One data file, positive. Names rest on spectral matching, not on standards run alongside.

{"spectrum": 1, "precursorCharge": "1+", "precursorMz": 169.0357, "masses": [59.0598, 70.0401, 77.0702, 84.9597, 98.0349, 106.0684, 124.0790, 126.0299, 127.0332, 141.0407, 141.0786, 142.0443, 151.0252, 152.0091, 153.0126, 169.0356], "heights": [13, 38, 32, 27, 67, 20, 24, 184, 40, 461, 28, 111, 13, 177, 42, 999], "ion": ["", "", "", "", "C3H4N3O+ loss of C2HNO2", "", "", "C4H4N3O2+ loss of HNCO", "", "C4H5N4O2+ loss of CO", "", "", "", "", "", "precursor"]}
ID: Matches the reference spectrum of Uric acid. Formula C5H4N4O3, ion [M+H]+, structure O=c1[nH]c(=O)c2[nH]c(=O)[nH]c2[nH]1. Eluted at 2.2 min. CE 40.

{"spectrum": 2, "precursorCharge": "1+", "precursorMz": 202.1802, "masses": [57.0701, 58.0654, 62.0603, 70.0653, 72.9371, 81.0700, 84.0808, 85.0648, 101.0599, 102.0914, 103.0947, 113.9635, 118.9428, 123.1168, 140.1071, 141.9583, 146.1174, 155.9747, 159.9458, 174.9912, 177.9567, 202.1801], "heights": [24, 36, 383, 22, 36, 22, 96, 73, 21, 999, 54, 25, 20, 56, 34, 23, 34, 42, 21, 24, 23, 938], "ion": ["C4H9+", "C3H8N+", "C2H8NO+", "", "", "C6H9+", "C5H10N+ tetrahydropyridinium (piperidine type)", "C5H9O+", "", "C5H12NO+", "", "", "", "C9H15+ loss of C2H9NO2", "", "", "C7H16NO2+ loss of C4H8", "", "", "", "", "precursor"]}
ID: [M+H]+ of 4-Hydroxy-1-(2-hydroxyethyl)-2,2,6,6-tetramethylpiperidine (C11H23NO2); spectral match. CC1(C)CC(O)CC(C)(C)N1CCO. Eluted at 2.7 min. CE 40.

{"spectrum": 3, "precursorCharge": "1+", "precursorMz": 198.0873, "masses": [95.0603, 110.0713, 111.0745, 152.0817, 153.0853, 156.0767, 157.0801, 198.0871], "heights": [45, 999, 268, 201, 90, 323, 121, 28], "ion": ["C5H7N2+", "C5H8N3+ histidine immonium", "", "C7H10N3O+ loss of CH2O2", "", "C6H10N3O2+ loss of C2H2O", "", "precursor"]}
ID: Putatively N-Acetylhistidine (C8H11N3O3, [M+H]+): CC(=O)NC(Cc1cnc[nH]1)C(=O)O. Eluted at 1.1 min. CE 40.

{"spectrum": 4, "precursorCharge": "1+", "precursorMz": 204.1231, "masses": [60.0810, 61.0844, 85.0284, 86.0317, 114.0846, 115.0880, 144.1021, 145.0495, 146.0531, 158.1019, 159.1053, 161.0934, 162.0968, 204.1230], "heights": [133, 20, 999, 206, 48, 150, 29, 65, 27, 24, 21, 20, 53, 72], "ion": ["C3H10N+ protonated trimethylamine", "", "C4H5O2+ acylcarnitine marker", "", "", "", "C7H14NO2+ loss of C2H4O2", "C6H9O4+ loss of C3H9N", "", "", "", "", "", "precursor"]}
ID: [M]+ of Acetylcarnitine (C9H18NO4); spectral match. CC(=O)OC(CC(=O)O)C[N+](C)(C)C. Eluted at 1.6 min. CE 40.

{"spectrum": 5, "precursorCharge": "1+", "precursorMz": 150.0584, "masses": [56.0498, 57.0531, 61.0109, 62.0143, 74.0237, 74.0601, 76.0943, 84.0444, 84.9598, 85.0284, 87.0263, 88.0297, 102.0551, 103.0584, 104.0529, 105.0564, 132.1309, 132.9582, 133.0318, 134.0351, 135.0298, 150.0588], "heights": [864, 159, 447, 68, 78, 90, 68, 107, 93, 108, 143, 20, 374, 55, 999, 239, 37, 41, 554, 192, 47, 67], "ion": ["C3H6N+ loss of C2H6O2S", "", "C2H5S+ loss of C3H7NO2", "", "C2H4NO2+ loss of C3H8S", "C3H8NO+ loss of C2H4OS", "", "C4H6NO+ loss of CH6OS", "", "C4H5O2+ loss of CH7NS", "C4H7S+ loss of CH5NO2", "", "C4H8NO2+ loss of CH4S", "", "C4H10NS+ loss of CH2O2", "", "", "", "C5H9O2S+ loss of NH3", "", "", "precursor"]}
ID: Methionine, C5H11NO2S, [M+H]+, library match (level 2). SMILES CSCCC(N)C(=O)O. Eluted at 1.7 min. CE 40.

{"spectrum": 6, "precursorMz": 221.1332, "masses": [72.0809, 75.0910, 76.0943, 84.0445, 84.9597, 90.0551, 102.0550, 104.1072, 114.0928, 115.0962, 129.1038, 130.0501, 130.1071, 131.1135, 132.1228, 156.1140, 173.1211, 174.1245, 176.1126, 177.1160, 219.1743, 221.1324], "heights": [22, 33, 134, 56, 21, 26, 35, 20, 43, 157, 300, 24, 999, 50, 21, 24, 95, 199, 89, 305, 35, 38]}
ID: Unknown. Eluted at 1.4 min. CE 40.

{"spectrum": 7, "precursorCharge": "1+", "precursorMz": 489.1152, "masses": [86.0965, 104.1071, 112.0508, 184.0736, 185.0770, 264.0399, 265.0433], "heights": [35, 27, 35, 999, 241, 467, 106], "ion": ["C5H12N+", "C5H14NO+ choline", "C4H6N3O+", "C5H15NO4P+ phosphocholine head group", "", "", ""]}
ID: [M+H]+, C14H26N4O11P2, O=c1nc(N)ccn1C1OC(COP(=O)(O)OP(=O)([O-])OCC[N+](C)(C)C)C(O)C1O, Citicoline [level 2]. Eluted at 1.1 min. CE 40.

{"spectrum": 8, "precursorCharge": "1+", "precursorMz": 171.1493, "masses": [55.0545, 58.0654, 59.0688, 69.0700, 72.0445, 72.0809, 79.0543, 82.0651, 83.0856, 84.0444, 85.0761, 89.0709, 90.9481, 94.0654, 96.0808, 102.0550, 109.1014, 113.1074, 114.0914, 115.9643, 129.0673, 130.0499, 134.0602, 152.0706, 153.1384, 154.0625, 154.1227, 155.0661, 155.1265, 171.1492], "heights": [24, 999, 42, 26, 63, 36, 29, 42, 26, 66, 21, 82, 23, 25, 191, 21, 21, 69, 67, 25, 41, 95, 25, 67, 62, 41, 218, 106, 26, 670], "ion": ["", "C3H8N+", "", "", "C3H6NO+ loss of C6H13N", "", "", "C5H8N+ loss of C4H11NO", "", "C4H6NO+ loss of C5H13N", "", "C3H9N2O+ loss of C6H10", "", "", "C6H10N+ loss of C3H9NO", "", "", "C6H13N2+ loss of C3H6O", "C6H12NO+ loss of C3H7N", "", "", "", "", "", "C9H17N2+ loss of H2O", "", "C9H16NO+ loss of NH3", "", "", "precursor"]}
ID: Ion C9H19N2O+, likely [M+H]+ of C9H18N2O; structure open. Confidence 0.94. Eluted at 2.6 min. CE 40.
Structure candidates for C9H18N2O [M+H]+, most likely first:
  CC1(C)CC(=NO)CC(C)(C)N1: 0.38
  other: 0.62

{"spectrum": 9, "precursorCharge": "1+", "precursorMz": 184.0734, "masses": [60.0811, 61.0844, 71.0731, 74.0788, 86.0965, 87.0998, 98.9843, 104.1070, 118.0878, 124.9999, 126.0031, 184.0735], "heights": [234, 29, 43, 53, 999, 260, 43, 36, 32, 857, 87, 859], "ion": ["C3H10N+ protonated trimethylamine", "", "", "", "C5H12N+ loss of H3PO4", "", "H4O4P+ loss of C5H11N", "C5H14NO+ choline", "", "C2H6O4P+ loss of C3H9N", "", "precursor"]}
ID: C5H15NO4P, seen as [M]+. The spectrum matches Phosphocholine, C[N+](C)(C)CCOP(=O)(O)O (MSI level 2). Eluted at 0.9 min. CE 40.

{"spectrum": 10, "precursorCharge": "1+", "precursorMz": 129.1023, "masses": [70.0653, 71.0686, 82.0653, 85.0284, 85.0663, 127.0491], "heights": [999, 75, 34, 50, 49, 22], "ion": ["C4H8N+ loss of C2H5NO", "", "", "", "", ""]}
ID: The ion is C6H13N2O+. Confidence 0.98. Eluted at 1.8 min. CE 40.

{"spectrum": 11, "precursorCharge": "1+", "precursorMz": 148.0605, "masses": [56.0499, 84.0445, 84.0808, 85.0478, 86.0510, 102.0551, 103.0583, 130.0500, 131.0534, 148.0605], "heights": [22, 999, 21, 231, 20, 277, 65, 179, 52, 32], "ion": ["C3H6N+ loss of C2H4O4", "C4H6NO+ loss of CH2O2 + H2O", "", "", "", "C4H8NO2+ loss of CH2O2", "", "C5H8NO3+ loss of H2O", "", "precursor"]}
ID: Level 2: glutamic acid | C5H9NO4 | [M+H]+ | C(CC(=O)O)C(N)C(=O)O. Eluted at 0.9 min. CE 40.

{"spectrum": 12, "precursorCharge": "1+", "precursorMz": 162.1125, "masses": [60.0811, 61.0844, 62.0433, 85.0285, 86.0317, 102.0914, 103.0391, 103.0947, 104.0425, 114.0846, 115.0881, 162.1125], "heights": [359, 48, 37, 104, 22, 118, 458, 27, 93, 22, 101, 999], "ion": ["C3H10N+ protonated trimethylamine", "", "", "C4H5O2+ acylcarnitine marker", "", "C5H12NO+ loss of C2H4O2", "C4H7O3+ loss of C3H9N", "", "", "", "", "precursor"]}
ID: Neutral formula C7H15NO3 ([M+H]+); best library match Carnitine, SMILES C[N+](C)(C)CC(O)CC(=O)[O-]. Eluted at 1.0 min. CE 40.

{"spectrum": 13, "precursorCharge": "1+", "precursorMz": 172.1332, "masses": [58.0654, 59.0687, 70.0651, 71.0492, 72.0444, 72.0808, 72.9371, 83.0491, 84.9597, 88.0757, 89.0709, 98.0601, 99.0632, 100.0756, 101.0788, 113.9635, 116.0705, 127.1229, 128.9510, 131.9509, 155.1063, 172.1328], "heights": [999, 28, 58, 48, 55, 35, 39, 105, 45, 221, 67, 28, 20, 35, 22, 30, 21, 25, 24, 27, 37, 237], "ion": ["C3H8N+", "", "C4H8N+", "C4H7O+", "C3H6NO+", "", "", "C5H7O+ loss of C4H11NO", "", "C4H10NO+ loss of C5H8O", "", "", "", "", "", "", "", "", "", "", "", "precursor"]}
ID: The ion is C9H18NO2+. Confidence 0.99. Eluted at 2.1 min. CE 40.

{"spectrum": 14, "precursorCharge": "1+", "precursorMz": 114.0914, "masses": [68.0496, 70.0652, 72.9373, 87.0739, 97.0581, 98.0615, 114.0916], "heights": [28, 999, 55, 96, 24, 73, 81], "ion": ["", "C4H8N+ loss of C2H4O", "", "", "", "", "precursor"]}
ID: Ion C6H12NO+, likely [M+H]+ of C6H11NO; structure open. Confidence 0.92. Eluted at 1.2 min. CE 40.
Structure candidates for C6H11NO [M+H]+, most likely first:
  2,4,5-trimethyl-2,5-dihydro-1,3-oxazole, CC1=NC(C)OC1C: 0.16
  other: 0.84

{"spectrum": 15, "precursorCharge": "1+", "precursorMz": 114.0914, "masses": [56.9425, 56.9650, 57.0337, 68.0495, 69.0528, 69.0699, 70.0652, 71.0492, 71.0681, 71.0718, 72.0777, 72.9371, 73.0811, 79.0541, 90.9476, 97.0647, 98.0602, 114.0913], "heights": [22, 35, 33, 91, 23, 73, 999, 42, 37, 32, 202, 309, 41, 25, 56, 60, 28, 522], "ion": ["", "", "", "C4H6N+ loss of C2H6O", "", "C5H9+ loss of CH3NO", "C4H8N+ loss of C2H4O", "C4H7O+ loss of C2H5N", "", "", "", "", "", "", "", "C6H9O+ loss of NH3", "", "precursor"]}
ID: The ion is C6H12NO+. Confidence 1.00. Eluted at 1.6 min. CE 40.

{"spectrum": 16, "precursorCharge": "1+", "precursorMz": 258.1102, "masses": [60.0811, 86.0965, 87.0998, 104.1071, 105.1105, 125.0000, 126.0031, 184.0735, 185.0768], "heights": [45, 136, 33, 999, 279, 232, 23, 129, 37], "ion": ["C3H10N+", "C5H12N+", "", "C5H14NO+", "", "C2H6O4P+", "", "C5H15NO4P+ loss of C3H6O2", ""]}
ID: C8H20NO6P, seen as [M+H]+. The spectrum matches Glycero-3-phosphocholine, C[N+](C)(C)CCOP(=O)([O-])OCC(O)CO (MSI level 2). Eluted at 0.9 min. CE 40.

{"spectrum": 17, "precursorCharge": "1+", "precursorMz": 258.1103, "masses": [60.0811, 86.0965, 87.0998, 104.1071, 105.1104, 124.9999, 126.0033, 141.0786, 184.0735, 185.0766], "heights": [42, 130, 33, 999, 260, 218, 23, 37, 135, 37], "ion": ["C3H10N+", "C5H12N+", "", "C5H14NO+", "", "C2H6O4P+", "", "", "C5H15NO4P+ loss of C3H6O2", ""]}
ID: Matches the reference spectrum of Glycero-3-phosphocholine. Formula C8H20NO6P, ion [M+H]+, structure C[N+](C)(C)CCOP(=O)([O-])OCC(O)CO. Eluted at 1.9 min. CE 40.

{"spectrum": 18, "precursorCharge": "1+", "precursorMz": 175.1191, "masses": [60.0559, 61.0399, 70.0653, 71.0686, 72.0809, 112.0871, 116.0706, 117.0739, 130.0976, 131.1013, 158.0924, 159.0957, 175.1190], "heights": [546, 31, 999, 193, 35, 64, 491, 149, 195, 58, 93, 38, 238], "ion": ["", "", "C4H8N+", "", "C4H10N+", "C5H10N3+ loss of CH5NO2", "C5H10NO2+ loss of CH5N3", "", "C5H12N3O+ loss of CH3NO", "", "C6H12N3O2+ loss of NH3", "", "precursor"]}
ID: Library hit: Arginine; C6H14N4O2; [M+H]+; N=C(N)NCCCC(N)C(=O)O. Eluted at 0.9 min. CE 40.

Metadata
Sample origin: Caenorhabditis elegans
Treatment: heat shock
Extract: Unfractionated
Method: positive mode
Title: Heatshock response of C. elegans using IROA (II)
